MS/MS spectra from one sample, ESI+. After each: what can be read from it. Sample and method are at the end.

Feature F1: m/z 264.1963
55.934;92
58.065;999 [C3H8N+]
84.960;171
90.948;38
91.955;59
98.975;38
102.970;51
103.955;75
117.971;39
163.885;43
178.227;65
180.888;72
208.883;39
ID: Likely formula C16H25NO2 ([M+H]+, ion C16H26NO2+). Estimated probability 0.94. Collision energy 50.
Candidates for C16H25NO2 [M+H]+, with the chance of each: Tramadol, COc1cccc(C2(O)CCCCC2CN(C)C)c1 0.29; Desvenlafaxine, CN(C)CC(c1ccc(O)cc1)C1(O)CCCCC1 0.11; CC1CCC(CN(C)C)C(O)(c2cccc(O)c2)C1 0.04; not listed 0.56

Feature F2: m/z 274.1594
84.960;49
105.070;149 [C8H9+]
180.081;39
181.089;118 [C13H11N+•]
196.112;999 [C14H14N+ loss of C6H6]
214.918;41
232.928;79
251.886;43
274.159;496 [C20H20N+ precursor]
ID: Likely formula C20H19N ([M+H]+, ion C20H20N+). Estimated probability 0.96. Collision energy 25.
Candidates for C20H19N [M+H]+, with the chance of each: N-phenyl-2-(1-phenylethyl)aniline, CC(c1ccccc1)c1ccccc1Nc1ccccc1 0.43; CC(c1ccccc1)c1cccc(-c2ccccc2)c1N (in silico) 0.08; not listed 0.49

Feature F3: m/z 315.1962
84.960;55
107.086;32
147.081;59 [C10H11O+]
173.097;32 [C12H13O+]
178.976;36
187.112;999 [C13H15O+]
199.112;137 [C14H15O+]
209.133;50 [C16H17+]
213.128;59 [C15H17O+]
219.906;45
227.144;97 [C16H19O+ loss of C4H8O2]
241.915;48
243.902;64
244.886;174
248.897;30
250.939;37
261.868;63
269.155;36
269.191;138 [C19H25O+ loss of CH2O2]
269.911;31
309.903;38
315.196;237 [C20H27O3+ precursor]
ID: [M+H]+ of C20H26O3. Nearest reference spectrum 1,4a-dimethyl-9-oxo-7-propan-2-yl-3,4,10,10a-tetrahydro-2H-phenanthrene-1-carboxylic acid, CC(C)c1ccc2c(c1)C(=O)CC1C(C)(C(=O)O)CCCC21C; the fit is partial, so an isomer is as likely. Collision energy 30.

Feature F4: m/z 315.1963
105.070;30
147.081;51 [C10H11O+]
187.076;50
187.112;999 [C13H15O+]
199.112;91 [C14H15O+]
213.127;34 [C15H17O+]
223.904;39
227.143;82 [C16H19O+ loss of C4H8O2]
232.928;79
243.902;36
244.886;90
251.900;42
269.153;46
269.190;189 [C19H25O+ loss of CH2O2]
297.186;35
309.901;75
315.196;652 [C20H27O3+ precursor]
ID: Tentative: 1,4a-dimethyl-9-oxo-7-propan-2-yl-3,4,10,10a-tetrahydro-2H-phenanthrene-1-carboxylic acid (C20H26O3, [M+H]+), CC(C)c1ccc2c(c1)C(=O)CC1C(C)(C(=O)O)CCCC21C, or a close isomer. Belongs to Prenol lipids. Collision energy 25.

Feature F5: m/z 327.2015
57.070;37
84.960;34
89.060;999 [C4H9O2+ (*CCOCCO)]
98.984;118
133.086;241 [C6H13O3+ (*CCOCCOCCO)]
203.904;33
233.036;33
252.072;30
262.894;30
280.905;228
281.905;32
298.916;34
306.832;42
ID: heptaethylene glycol, OCCOCCOCCOCCOCCOCCOCCO; C14H30O8, [M+H]+. No standard was run. Likely class: Organooxygen compounds. Estimated probability 0.97. Collision energy 30.
Candidates for C14H30O8 [M+H]+, with the chance of each: heptaethylene glycol, OCCOCCOCCOCCOCCOCCOCCO 0.97; not listed 0.03

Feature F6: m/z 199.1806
55.054;386 [C4H7+]
55.935;438
56.965;88
70.065;100 [C4H8N+]
72.045;243 [C3H6NO+]
72.937;225
74.097;999 [C4H12N+]
83.086;135 [C6H11+]
88.952;70
90.948;345
93.946;72
97.008;62
98.060;65 [C5H8NO+]
100.076;274 [C5H10NO+ loss of C6H13N]
107.950;89
108.958;55
114.971;163
116.966;203
156.992;85
157.992;139
172.006;98
194.943;88
ID: Likely formula C11H22N2O ([M+H]+, ion C11H23N2O+). Estimated probability 0.92. Collision energy 50.

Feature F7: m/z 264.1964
52.969;35
58.065;999 [C3H8N+]
84.960;50
102.970;39
121.064;41 [C8H9O+]
148.149;42
169.933;57
173.997;113
178.225;57
192.008;86
204.008;156
208.883;73
210.898;40
221.973;59
222.019;390
222.900;66
222.992;41
226.893;43
231.285;38
240.911;40
264.195;40 [C16H26NO2+ precursor]
ID: Likely formula C16H25NO2 ([M+H]+, ion C16H26NO2+). Estimated probability 0.92. Collision energy 25.
Candidates for C16H25NO2 [M+H]+, with the chance of each: Tramadol, COc1cccc(C2(O)CCCCC2CN(C)C)c1 0.26; Desvenlafaxine, CN(C)CC(c1ccc(O)cc1)C1(O)CCCCC1 0.05; not listed 0.69

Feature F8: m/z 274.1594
105.070;33 [C8H9+]
196.112;384 [C14H14N+ loss of C6H6]
232.928;47
250.878;15
250.901;14
250.939;58
251.885;15
269.910;13
274.159;999 [C20H20N+ precursor]
ID: Likely formula C20H19N ([M+H]+, ion C20H20N+). Likely class: Benzene and substituted derivatives. Estimated probability 0.98. Collision energy 15.
Candidates for C20H19N [M+H]+, with the chance of each: N-phenyl-2-(1-phenylethyl)aniline, CC(c1ccccc1)c1ccccc1Nc1ccccc1 0.40; CC(c1ccccc1)c1cccc(-c2ccccc2)c1N (in silico) 0.07; not listed 0.53

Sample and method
Species named by the depositors: Homo sapiens
Title: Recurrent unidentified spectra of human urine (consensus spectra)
